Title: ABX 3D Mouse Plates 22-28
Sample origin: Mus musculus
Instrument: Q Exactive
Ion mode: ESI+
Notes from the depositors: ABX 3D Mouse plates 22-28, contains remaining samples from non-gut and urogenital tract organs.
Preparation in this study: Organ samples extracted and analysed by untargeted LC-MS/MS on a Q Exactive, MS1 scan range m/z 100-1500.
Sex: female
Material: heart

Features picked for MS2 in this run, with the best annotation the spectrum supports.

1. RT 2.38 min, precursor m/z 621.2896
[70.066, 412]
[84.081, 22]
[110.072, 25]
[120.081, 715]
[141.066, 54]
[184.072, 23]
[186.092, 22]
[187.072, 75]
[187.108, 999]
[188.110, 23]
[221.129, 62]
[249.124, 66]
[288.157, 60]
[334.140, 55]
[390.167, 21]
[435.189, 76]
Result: Ion C28H41N6O10+, likely [M+H]+ of C28H40N6O10; structure open.
Fragment ions: 70.066 C4H8N+; 120.081 C8H10N+; 141.066 C6H9N2O2+; 187.072 C7H11N2O4+; 187.108 C8H15N2O3+; 221.129 C12H17N2O2+; 249.124 C13H17N2O3+; 334.140 C16H20N3O5+; 435.189 C20H27N4O7+

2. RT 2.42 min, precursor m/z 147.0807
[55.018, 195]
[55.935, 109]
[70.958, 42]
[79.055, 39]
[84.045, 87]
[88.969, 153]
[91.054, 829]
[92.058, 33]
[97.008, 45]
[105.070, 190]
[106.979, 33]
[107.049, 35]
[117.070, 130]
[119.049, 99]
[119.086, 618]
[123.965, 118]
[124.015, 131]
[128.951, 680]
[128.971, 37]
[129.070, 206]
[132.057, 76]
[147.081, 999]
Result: Ion formula C10H11O+; adduct and structure open.
Fragment ions: 55.018 C3H3O+; 79.055 C6H7+; 91.054 C7H7+; 105.070 C8H9+; 107.049 C7H7O+; 117.070 C9H9+; 119.049 C8H7O+; 119.086 C9H11+; 129.070 C10H9+; 147.081 precursor

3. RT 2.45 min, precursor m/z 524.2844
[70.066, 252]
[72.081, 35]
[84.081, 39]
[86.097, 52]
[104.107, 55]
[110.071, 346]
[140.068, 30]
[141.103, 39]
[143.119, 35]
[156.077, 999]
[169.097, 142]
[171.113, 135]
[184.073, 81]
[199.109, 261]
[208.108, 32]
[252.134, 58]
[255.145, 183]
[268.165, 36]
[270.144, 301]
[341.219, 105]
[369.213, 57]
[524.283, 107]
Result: Ion C23H38N7O7+, likely [M+H]+ of C23H37N7O7; structure open. Class: Polypeptides.
Fragment ions: 70.066 C4H8N+; 86.097 C5H12N+; 104.107 C5H14NO+; 110.071 C5H8N3+; 156.077 C6H10N3O2+; 169.097 C8H13N2O2+; 171.113 C8H15N2O2+; 199.109 C9H15N2O3+; 252.134 C12H18N3O3+; 270.144 C12H20N3O4+; 341.219 C16H29N4O4+; 524.283 precursor
Ranked candidates for C23H37N7O7 [M+H]+: CC(NC(=O)C1CCCN1C(=O)C(N)C(C)O)C(=O)NC(C(=O)NC(Cc1cnc[nH]1)C(=O)O)C(C)C (in silico): 0.18; not listed: 0.82

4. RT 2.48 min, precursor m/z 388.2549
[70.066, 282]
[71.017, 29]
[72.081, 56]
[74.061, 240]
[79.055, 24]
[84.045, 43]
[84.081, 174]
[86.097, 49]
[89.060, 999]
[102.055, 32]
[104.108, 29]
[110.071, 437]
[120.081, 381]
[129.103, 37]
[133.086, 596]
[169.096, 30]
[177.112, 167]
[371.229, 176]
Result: Ion formula C16H38NO9+; adduct and structure open. Class: Organooxygen compounds.
Fragment ions: 89.060 C4H9O2+; 133.086 C6H13O3+; 177.112 C8H17O4+; 371.229 C16H35O9+

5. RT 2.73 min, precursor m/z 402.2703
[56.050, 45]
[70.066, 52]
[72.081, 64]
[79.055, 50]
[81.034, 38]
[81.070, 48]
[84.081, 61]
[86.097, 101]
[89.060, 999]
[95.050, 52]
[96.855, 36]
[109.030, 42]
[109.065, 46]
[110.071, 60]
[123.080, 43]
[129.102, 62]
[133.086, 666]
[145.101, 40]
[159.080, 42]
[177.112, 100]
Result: Ion C17H40NO9+, likely [M+NH4]+ of C17H36O9; structure open. Class: Organooxygen compounds.
Fragment ions: 79.055 C6H7+; 81.070 C6H9+; 89.060 C4H9O2+; 95.050 C6H7O+; 109.065 C7H9O+; 123.080 C8H11O+; 133.086 C6H13O3+; 145.101 C11H13+; 159.080 C11H11O+; 177.112 C8H17O4+
Ranked candidates for C17H36O9 [M+NH4]+: COCCOCCOCCOCCOCCOCCOCCOCCO: 0.23; OCCOCCOCCOCCCOCCOCCOCCOCCO (in silico): 0.06; OCCOCCOCCCOCCOCCOCCOCCOCCO (in silico): 0.03; not listed: 0.68

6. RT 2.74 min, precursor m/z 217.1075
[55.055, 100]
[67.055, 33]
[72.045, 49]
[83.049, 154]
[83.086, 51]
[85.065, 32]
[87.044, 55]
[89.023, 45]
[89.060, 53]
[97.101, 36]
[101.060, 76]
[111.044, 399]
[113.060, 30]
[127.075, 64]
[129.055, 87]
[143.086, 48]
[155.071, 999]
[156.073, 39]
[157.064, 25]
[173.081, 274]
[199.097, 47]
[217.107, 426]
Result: Ion formula C10H17O5+; adduct and structure open.
Fragment ions: 55.055 C4H7+; 83.049 C5H7O+; 83.086 C6H11+; 87.044 C4H7O2+; 89.023 C3H5O3+; 89.060 C4H9O2+; 101.060 C5H9O2+; 111.044 C6H7O2+; 127.075 C7H11O2+; 129.055 C6H9O3+; 155.071 C8H11O3+; 173.081 C8H13O4+; 199.097 C10H15O4+; 217.107 precursor

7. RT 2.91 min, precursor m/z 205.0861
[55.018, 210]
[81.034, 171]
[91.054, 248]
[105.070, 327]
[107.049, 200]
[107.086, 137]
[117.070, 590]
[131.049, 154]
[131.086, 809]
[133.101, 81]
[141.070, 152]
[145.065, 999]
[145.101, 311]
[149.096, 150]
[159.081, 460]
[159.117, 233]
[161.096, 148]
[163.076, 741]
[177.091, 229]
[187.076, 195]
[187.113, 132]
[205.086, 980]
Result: Ion formula C12H13O3+; adduct and structure open.
Fragment ions: 55.018 C3H3O+; 81.034 C5H5O+; 91.054 C7H7+; 105.070 C8H9+; 107.049 C7H7O+; 107.086 C8H11+; 117.070 C9H9+; 131.049 C9H7O+; 131.086 C10H11+; 133.101 C10H13+; 141.070 C11H9+; 145.065 C10H9O+; 149.096 C10H13O+; 159.081 C11H11O+; 161.096 C11H13O+; 163.076 C10H11O2+; 177.091 C11H13O2+; 187.076 C12H11O2+; 205.086 precursor

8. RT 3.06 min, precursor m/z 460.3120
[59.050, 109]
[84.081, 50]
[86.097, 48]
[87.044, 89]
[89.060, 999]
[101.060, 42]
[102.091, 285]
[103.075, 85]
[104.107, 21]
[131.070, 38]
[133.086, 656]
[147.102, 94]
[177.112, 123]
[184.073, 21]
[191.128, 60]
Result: Ion formula C20H46NO10+; adduct and structure open. Class: Organooxygen compounds.
Fragment ions: 59.050 C3H7O+; 87.044 C4H7O2+; 89.060 C4H9O2+; 101.060 C5H9O2+; 103.075 C5H11O2+; 133.086 C6H13O3+; 147.102 C7H15O3+; 177.112 C8H17O4+; 191.128 C9H19O4+

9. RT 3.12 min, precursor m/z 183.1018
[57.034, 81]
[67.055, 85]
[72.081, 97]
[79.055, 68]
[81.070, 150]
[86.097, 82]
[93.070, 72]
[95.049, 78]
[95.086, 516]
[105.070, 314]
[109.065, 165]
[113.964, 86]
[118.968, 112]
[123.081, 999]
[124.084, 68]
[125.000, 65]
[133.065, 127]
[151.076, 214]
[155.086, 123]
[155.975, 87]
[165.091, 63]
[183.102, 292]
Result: Ion formula C10H15O3+; adduct and structure open.
Fragment ions: 57.034 C3H5O+; 67.055 C5H7+; 79.055 C6H7+; 81.070 C6H9+; 93.070 C7H9+; 95.049 C6H7O+; 95.086 C7H11+; 105.070 C8H9+; 109.065 C7H9O+; 123.081 C8H11O+; 133.065 C9H9O+; 151.076 C9H11O2+; 165.091 C10H13O2+; 183.102 precursor

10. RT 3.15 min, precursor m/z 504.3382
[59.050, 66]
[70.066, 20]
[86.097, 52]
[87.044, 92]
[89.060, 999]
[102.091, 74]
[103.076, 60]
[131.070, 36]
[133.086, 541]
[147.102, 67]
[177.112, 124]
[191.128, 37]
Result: Ion C22H50NO11+, likely [M+NH4]+ of C22H46O11; structure open. Class: Organooxygen compounds.
Fragment ions: 59.050 C3H7O+; 87.044 C4H7O2+; 89.060 C4H9O2+; 103.076 C5H11O2+; 133.086 C6H13O3+; 147.102 C7H15O3+; 177.112 C8H17O4+
Ranked candidates for C22H46O11 [M+NH4]+: CC(O)COC(C)COCCOCCOCCOCCOCCOCCOCCOCCO (in silico): 0.08; COCCOCCOCCOCCOCCOCCOCCOCCOCCOCCOC: 0.08; COCCOCCOCCOCCOCCOCCOCCOCCOCCOCCCO: 0.03; not listed: 0.81

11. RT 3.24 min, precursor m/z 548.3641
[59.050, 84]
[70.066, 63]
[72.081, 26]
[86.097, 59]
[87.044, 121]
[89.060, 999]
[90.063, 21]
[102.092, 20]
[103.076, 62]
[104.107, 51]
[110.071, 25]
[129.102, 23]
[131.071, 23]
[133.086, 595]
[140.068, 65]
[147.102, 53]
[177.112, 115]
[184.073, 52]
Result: Ion C24H54NO12+, likely [M+NH4]+ of C24H50O12; structure open. Class: Organooxygen compounds.
Fragment ions: 59.050 C3H7O+; 87.044 C4H7O2+; 89.060 C4H9O2+; 103.076 C5H11O2+; 133.086 C6H13O3+; 147.102 C7H15O3+; 177.112 C8H17O4+
Ranked candidates for C24H50O12 [M+NH4]+: CCOCCOCCOCCOCCOCCOCCOCCOCCOCCOCCOCCO (in silico): 0.13; not listed: 0.87

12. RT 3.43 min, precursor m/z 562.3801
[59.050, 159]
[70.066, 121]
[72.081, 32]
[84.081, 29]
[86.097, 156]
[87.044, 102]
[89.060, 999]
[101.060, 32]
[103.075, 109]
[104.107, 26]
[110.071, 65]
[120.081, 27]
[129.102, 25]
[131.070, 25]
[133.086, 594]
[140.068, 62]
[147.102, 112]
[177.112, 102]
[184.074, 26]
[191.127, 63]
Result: Ion C25H56NO12+, likely [M+NH4]+ of C25H52O12; structure open. Class: Organooxygen compounds.
Fragment ions: 59.050 C3H7O+; 87.044 C4H7O2+; 89.060 C4H9O2+; 103.075 C5H11O2+; 133.086 C6H13O3+; 147.102 C7H15O3+; 177.112 C8H17O4+; 191.127 C9H19O4+
Ranked candidates for C25H52O12 [M+NH4]+: CC(C)OCCOCCOCCOCCOCCOCCOCCOCCOCCOCCOCCO: 0.06; CCOCCOCCOCCOCCOCCOCCOCCOCCOCCOCCOCCOC: 0.05; CC(COCCOCCOCCOCCOCCO)OCC(C)OCC(C)OCCOCCOCCO (in silico): 0.04; not listed: 0.85

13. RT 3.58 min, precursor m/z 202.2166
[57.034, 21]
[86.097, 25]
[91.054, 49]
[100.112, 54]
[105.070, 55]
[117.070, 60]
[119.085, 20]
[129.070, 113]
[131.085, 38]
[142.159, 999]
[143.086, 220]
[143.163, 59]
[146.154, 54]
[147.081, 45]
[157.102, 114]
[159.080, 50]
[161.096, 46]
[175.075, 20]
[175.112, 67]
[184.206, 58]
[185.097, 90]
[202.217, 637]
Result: Ion C12H28NO+, likely [M+H]+ of C12H27NO; structure open. Class: Organonitrogen compounds.
Fragment ions: 100.112 C6H14N+; 142.159 C9H20N+; 146.154 C8H20NO+; 184.206 C12H26N+; 202.217 precursor
Ranked candidates for C12H27NO [M+H]+: 4-(dibutylamino)butan-2-ol, CCCCN(CCCC)CCC(C)O (in silico): 0.12; not listed: 0.88

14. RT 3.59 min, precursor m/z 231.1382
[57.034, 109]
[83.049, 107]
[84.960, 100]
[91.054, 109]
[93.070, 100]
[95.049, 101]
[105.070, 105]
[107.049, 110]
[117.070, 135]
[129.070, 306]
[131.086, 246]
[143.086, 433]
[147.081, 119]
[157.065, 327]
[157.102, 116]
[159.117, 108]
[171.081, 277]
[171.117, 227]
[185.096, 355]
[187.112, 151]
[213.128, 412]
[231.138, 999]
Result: Ion formula C15H19O2+; adduct and structure open.
Fragment ions: 57.034 C3H5O+; 83.049 C5H7O+; 91.054 C7H7+; 93.070 C7H9+; 95.049 C6H7O+; 105.070 C8H9+; 107.049 C7H7O+; 117.070 C9H9+; 129.070 C10H9+; 131.086 C10H11+; 143.086 C11H11+; 147.081 C10H11O+; 157.065 C11H9O+; 157.102 C12H13+; 159.117 C12H15+; 171.081 C12H11O+; 171.117 C13H15+; 185.096 C13H13O+; 187.112 C13H15O+; 213.128 C15H17O+; 231.138 precursor

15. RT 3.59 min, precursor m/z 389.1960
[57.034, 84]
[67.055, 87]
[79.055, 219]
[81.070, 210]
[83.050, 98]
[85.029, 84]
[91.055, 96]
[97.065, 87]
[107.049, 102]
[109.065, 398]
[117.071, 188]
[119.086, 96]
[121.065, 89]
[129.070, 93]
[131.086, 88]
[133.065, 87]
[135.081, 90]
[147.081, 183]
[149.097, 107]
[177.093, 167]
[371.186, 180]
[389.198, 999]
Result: Ion formula C22H29O6+; adduct and structure open.
Fragment ions: 57.034 C3H5O+; 67.055 C5H7+; 79.055 C6H7+; 81.070 C6H9+; 83.050 C5H7O+; 85.029 C4H5O2+; 91.055 C7H7+; 97.065 C6H9O+; 107.049 C7H7O+; 109.065 C7H9O+; 117.071 C9H9+; 119.086 C9H11+; 121.065 C8H9O+; 129.070 C10H9+; 131.086 C10H11+; 133.065 C9H9O+; 135.081 C9H11O+; 147.081 C10H11O+; 149.097 C10H13O+; 371.186 C22H27O5+; 389.198 precursor

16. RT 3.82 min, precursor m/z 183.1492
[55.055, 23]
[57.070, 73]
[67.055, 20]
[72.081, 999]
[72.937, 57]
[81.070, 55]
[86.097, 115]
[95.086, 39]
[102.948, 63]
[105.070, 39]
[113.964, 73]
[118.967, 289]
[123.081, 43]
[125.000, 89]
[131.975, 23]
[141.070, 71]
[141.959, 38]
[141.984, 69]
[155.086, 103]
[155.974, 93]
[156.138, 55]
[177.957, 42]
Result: Ion formula C10H19N2O+; adduct and structure open.
Fragment ions: 57.070 C4H9+; 72.081 C4H10N+; 81.070 C6H9+; 86.097 C5H12N+; 123.081 C8H11O+; 156.138 C9H18NO+

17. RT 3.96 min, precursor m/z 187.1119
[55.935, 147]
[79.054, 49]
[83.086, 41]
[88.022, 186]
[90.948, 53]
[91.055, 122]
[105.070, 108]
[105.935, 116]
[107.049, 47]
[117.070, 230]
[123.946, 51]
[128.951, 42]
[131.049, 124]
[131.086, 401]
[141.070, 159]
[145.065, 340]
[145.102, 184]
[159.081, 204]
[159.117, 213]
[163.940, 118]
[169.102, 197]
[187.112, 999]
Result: Ion formula C13H15O+; adduct and structure open.
Fragment ions: 79.054 C6H7+; 83.086 C6H11+; 91.055 C7H7+; 105.070 C8H9+; 107.049 C7H7O+; 117.070 C9H9+; 131.049 C9H7O+; 131.086 C10H11+; 141.070 C11H9+; 145.065 C10H9O+; 145.102 C11H13+; 159.081 C11H11O+; 159.117 C12H15+; 169.102 C13H13+; 187.112 precursor

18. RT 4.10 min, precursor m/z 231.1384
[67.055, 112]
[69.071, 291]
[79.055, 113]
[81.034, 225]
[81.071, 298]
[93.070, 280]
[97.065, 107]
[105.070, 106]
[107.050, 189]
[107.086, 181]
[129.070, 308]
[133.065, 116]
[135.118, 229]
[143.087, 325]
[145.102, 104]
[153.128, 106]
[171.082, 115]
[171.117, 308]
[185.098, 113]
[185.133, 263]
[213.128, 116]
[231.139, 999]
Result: Ion formula C15H19O2+; adduct and structure open.
Fragment ions: 67.055 C5H7+; 69.071 C5H9+; 79.055 C6H7+; 81.034 C5H5O+; 81.071 C6H9+; 93.070 C7H9+; 97.065 C6H9O+; 105.070 C8H9+; 107.050 C7H7O+; 107.086 C8H11+; 129.070 C10H9+; 133.065 C9H9O+; 135.118 C10H15+; 143.087 C11H11+; 145.102 C11H13+; 171.082 C12H11O+; 171.117 C13H15+; 185.133 C14H17+; 213.128 C15H17O+; 231.139 precursor

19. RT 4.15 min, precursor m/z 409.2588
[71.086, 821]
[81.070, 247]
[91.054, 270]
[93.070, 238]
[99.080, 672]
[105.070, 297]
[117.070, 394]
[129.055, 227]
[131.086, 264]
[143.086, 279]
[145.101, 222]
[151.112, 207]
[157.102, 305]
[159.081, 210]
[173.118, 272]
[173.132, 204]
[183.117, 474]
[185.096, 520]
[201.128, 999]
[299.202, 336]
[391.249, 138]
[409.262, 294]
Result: Ion formula C23H37O6+; adduct and structure open. Class: Fatty Acyls.
Fragment ions: 71.086 C5H11+; 81.070 C6H9+; 91.054 C7H7+; 93.070 C7H9+; 99.080 C6H11O+; 105.070 C8H9+; 117.070 C9H9+; 129.055 C6H9O3+; 131.086 C10H11+; 143.086 C11H11+; 145.101 C11H13+; 151.112 C10H15O+; 157.102 C12H13+; 159.081 C11H11O+; 173.118 C9H17O3+; 173.132 C13H17+; 183.117 C14H15+; 185.096 C13H13O+; 201.128 C14H17O+; 299.202 C20H27O2+; 391.249 C23H35O5+; 409.262 precursor

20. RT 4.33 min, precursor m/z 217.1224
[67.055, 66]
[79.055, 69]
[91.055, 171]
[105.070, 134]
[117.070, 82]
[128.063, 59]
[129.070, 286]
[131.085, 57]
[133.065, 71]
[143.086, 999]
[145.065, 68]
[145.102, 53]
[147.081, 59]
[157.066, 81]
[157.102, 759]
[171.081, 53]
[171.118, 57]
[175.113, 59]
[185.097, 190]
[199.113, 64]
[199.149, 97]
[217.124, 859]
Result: Ion formula C14H17O2+; adduct and structure open.
Fragment ions: 67.055 C5H7+; 79.055 C6H7+; 91.055 C7H7+; 105.070 C8H9+; 117.070 C9H9+; 129.070 C10H9+; 131.085 C10H11+; 133.065 C9H9O+; 143.086 C11H11+; 145.065 C10H9O+; 145.102 C11H13+; 147.081 C10H11O+; 157.102 C12H13+; 171.081 C12H11O+; 171.118 C13H15+; 175.113 C12H15O+; 185.097 C13H13O+; 199.113 C14H15O+; 217.124 precursor

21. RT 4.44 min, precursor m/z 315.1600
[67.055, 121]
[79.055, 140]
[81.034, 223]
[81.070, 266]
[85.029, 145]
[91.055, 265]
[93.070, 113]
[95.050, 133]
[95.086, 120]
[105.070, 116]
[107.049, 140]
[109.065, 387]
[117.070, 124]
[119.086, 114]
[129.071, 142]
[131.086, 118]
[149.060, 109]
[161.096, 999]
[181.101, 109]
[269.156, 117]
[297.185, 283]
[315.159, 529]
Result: Ion formula C19H23O4+; adduct and structure open.
Fragment ions: 67.055 C5H7+; 79.055 C6H7+; 81.034 C5H5O+; 81.070 C6H9+; 85.029 C4H5O2+; 91.055 C7H7+; 93.070 C7H9+; 95.050 C6H7O+; 95.086 C7H11+; 105.070 C8H9+; 107.049 C7H7O+; 109.065 C7H9O+; 117.070 C9H9+; 119.086 C9H11+; 129.071 C10H9+; 131.086 C10H11+; 149.060 C9H9O2+; 161.096 C11H13O+; 181.101 C14H13+; 315.159 precursor

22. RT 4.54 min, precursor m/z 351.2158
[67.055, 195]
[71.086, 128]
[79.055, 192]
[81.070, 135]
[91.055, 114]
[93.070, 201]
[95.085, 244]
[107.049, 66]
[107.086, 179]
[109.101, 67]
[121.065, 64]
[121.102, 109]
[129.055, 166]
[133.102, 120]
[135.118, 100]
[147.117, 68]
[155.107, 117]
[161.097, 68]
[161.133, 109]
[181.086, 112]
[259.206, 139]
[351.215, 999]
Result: Ion formula C20H31O5+; adduct and structure open.
Fragment ions: 67.055 C5H7+; 71.086 C5H11+; 79.055 C6H7+; 81.070 C6H9+; 91.055 C7H7+; 93.070 C7H9+; 95.085 C7H11+; 107.049 C7H7O+; 107.086 C8H11+; 109.101 C8H13+; 121.065 C8H9O+; 121.102 C9H13+; 129.055 C6H9O3+; 133.102 C10H13+; 135.118 C10H15+; 147.117 C11H15+; 155.107 C9H15O2+; 161.097 C11H13O+; 161.133 C12H17+; 181.086 C10H13O3+; 259.206 C18H27O+; 351.215 precursor

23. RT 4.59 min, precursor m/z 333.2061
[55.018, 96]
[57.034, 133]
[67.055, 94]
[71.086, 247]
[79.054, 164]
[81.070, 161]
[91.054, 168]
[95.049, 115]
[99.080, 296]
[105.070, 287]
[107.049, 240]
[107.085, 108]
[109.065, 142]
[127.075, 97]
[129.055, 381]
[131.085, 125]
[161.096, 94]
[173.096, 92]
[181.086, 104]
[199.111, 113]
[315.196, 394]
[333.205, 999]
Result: Ion formula C20H29O4+; adduct and structure open.
Fragment ions: 55.018 C3H3O+; 57.034 C3H5O+; 67.055 C5H7+; 71.086 C5H11+; 79.054 C6H7+; 81.070 C6H9+; 91.054 C7H7+; 95.049 C6H7O+; 99.080 C6H11O+; 105.070 C8H9+; 107.049 C7H7O+; 107.085 C8H11+; 109.065 C7H9O+; 127.075 C7H11O2+; 129.055 C6H9O3+; 131.085 C10H11+; 161.096 C11H13O+; 173.096 C12H13O+; 181.086 C10H13O3+; 315.196 C20H27O3+; 333.205 precursor

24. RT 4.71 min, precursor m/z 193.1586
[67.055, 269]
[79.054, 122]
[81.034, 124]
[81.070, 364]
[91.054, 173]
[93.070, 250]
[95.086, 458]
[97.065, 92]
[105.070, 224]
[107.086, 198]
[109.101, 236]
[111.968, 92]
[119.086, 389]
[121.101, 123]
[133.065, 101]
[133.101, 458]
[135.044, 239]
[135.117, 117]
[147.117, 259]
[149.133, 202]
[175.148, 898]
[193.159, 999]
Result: Level 3: related to the [M+H-2H2O]+ ion of 12-Hydroxy lauric acid, O=C(O)CCCCCCCCCCCO, with +C (+12.0000 Da). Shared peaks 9, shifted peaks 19. That gives C13H21O+. Treat the relationship as a lead only.
Fragment ions: 67.055 C5H7+; 79.054 C6H7+; 81.034 C5H5O+; 81.070 C6H9+; 91.054 C7H7+; 93.070 C7H9+; 95.086 C7H11+; 97.065 C6H9O+; 105.070 C8H9+; 107.086 C8H11+; 109.101 C8H13+; 119.086 C9H11+; 121.101 C9H13+; 133.101 C10H13+; 135.117 C10H15+; 147.117 C11H15+; 149.133 C11H17+; 175.148 C13H19+; 193.159 precursor

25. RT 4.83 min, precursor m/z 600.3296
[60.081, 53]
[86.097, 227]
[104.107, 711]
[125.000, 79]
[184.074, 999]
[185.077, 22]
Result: Ion formula C28H52NNaO9P+; adduct and structure open. Class: Glycerophospholipids. Another ion of the same compound would help confirm this.
Fragment ions: 60.081 C3H10N+; 86.097 C5H12N+; 104.107 C5H14NO+
